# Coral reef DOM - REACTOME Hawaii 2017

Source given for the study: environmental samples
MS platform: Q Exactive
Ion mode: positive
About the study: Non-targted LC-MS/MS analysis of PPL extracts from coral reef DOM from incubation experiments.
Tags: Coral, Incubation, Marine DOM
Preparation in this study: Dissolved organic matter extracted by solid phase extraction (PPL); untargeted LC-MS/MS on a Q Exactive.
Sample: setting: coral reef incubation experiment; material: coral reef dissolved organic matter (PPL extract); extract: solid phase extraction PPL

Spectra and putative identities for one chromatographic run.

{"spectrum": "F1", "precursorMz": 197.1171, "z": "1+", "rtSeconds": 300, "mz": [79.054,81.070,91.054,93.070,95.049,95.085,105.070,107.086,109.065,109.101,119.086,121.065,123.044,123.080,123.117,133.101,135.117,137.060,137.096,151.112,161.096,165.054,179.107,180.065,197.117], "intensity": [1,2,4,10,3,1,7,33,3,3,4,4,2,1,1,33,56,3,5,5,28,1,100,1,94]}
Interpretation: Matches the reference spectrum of Loliolide. Formula C11H16O3, ion [M+H]+, structure CC1(C)CC(O)CC2(C)OC(=O)C=C12. Belongs to Organoheterocyclic compounds > Benzofurans.
Peak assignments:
m/z 197.117 precursor
m/z 179.107 C11H15O2+
m/z 161.096 C11H13O+
m/z 151.112 C10H15O+
m/z 137.096 C9H13O+
m/z 137.060 C8H9O2+
m/z 135.117 C10H15+
m/z 133.101 C10H13+
m/z 123.117 C9H15+
m/z 123.080 C8H11O+
m/z 123.044 C7H7O2+
m/z 121.065 C8H9O+
m/z 119.086 C9H11+
m/z 109.101 C8H13+
m/z 109.065 C7H9O+
m/z 107.086 C8H11+
m/z 105.070 C8H9+
m/z 95.085 C7H11+
m/z 95.049 C6H7O+
m/z 93.070 C7H9+
m/z 91.054 C7H7+
m/z 81.070 C6H9+
m/z 79.054 C6H7+

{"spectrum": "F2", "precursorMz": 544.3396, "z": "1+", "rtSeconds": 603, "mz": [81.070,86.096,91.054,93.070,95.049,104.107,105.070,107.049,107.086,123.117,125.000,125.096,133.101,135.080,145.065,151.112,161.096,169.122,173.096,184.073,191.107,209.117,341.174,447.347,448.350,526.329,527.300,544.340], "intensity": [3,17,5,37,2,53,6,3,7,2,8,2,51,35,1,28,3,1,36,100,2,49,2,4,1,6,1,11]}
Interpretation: LPC 20:4, C28H50NO7P, [M+H]+; lysophosphatidylcholine by its class-specific fragments. Double-bond position and branching are not determined.
Peak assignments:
m/z 544.340 precursor
m/z 526.329 C28H49NO6P+
m/z 209.117 C12H17O3+
m/z 184.073 C5H15NO4P+
m/z 173.096 C12H13O+
m/z 151.112 C10H15O+
m/z 135.080 C9H11O+
m/z 133.101 C10H13+
m/z 125.000 C2H6O4P+
m/z 107.086 C8H11+
m/z 105.070 C8H9+
m/z 104.107 C5H14NO+
m/z 93.070 C7H9+
m/z 91.054 C7H7+
m/z 86.096 C5H12N+

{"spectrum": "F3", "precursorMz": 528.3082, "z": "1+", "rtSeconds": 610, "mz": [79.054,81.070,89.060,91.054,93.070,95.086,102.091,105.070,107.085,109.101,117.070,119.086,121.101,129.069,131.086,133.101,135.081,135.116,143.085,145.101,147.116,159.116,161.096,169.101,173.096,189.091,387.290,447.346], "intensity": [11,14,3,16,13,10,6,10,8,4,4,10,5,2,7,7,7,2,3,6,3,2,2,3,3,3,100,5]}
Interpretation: LPE 22:5, C27H46NO7P, [M+H]+; lysophosphatidylethanolamine by its class-specific fragments.
Peak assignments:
m/z 387.290 C25H39O3+
m/z 145.101 C11H13+
m/z 135.081 C9H11O+
m/z 133.101 C10H13+
m/z 131.086 C10H11+
m/z 121.101 C9H13+
m/z 119.086 C9H11+
m/z 117.070 C9H9+
m/z 107.085 C8H11+
m/z 105.070 C8H9+
m/z 102.091 C5H12NO+
m/z 95.086 C7H11+
m/z 93.070 C7H9+
m/z 91.054 C7H7+
m/z 81.070 C6H9+
m/z 79.054 C6H7+
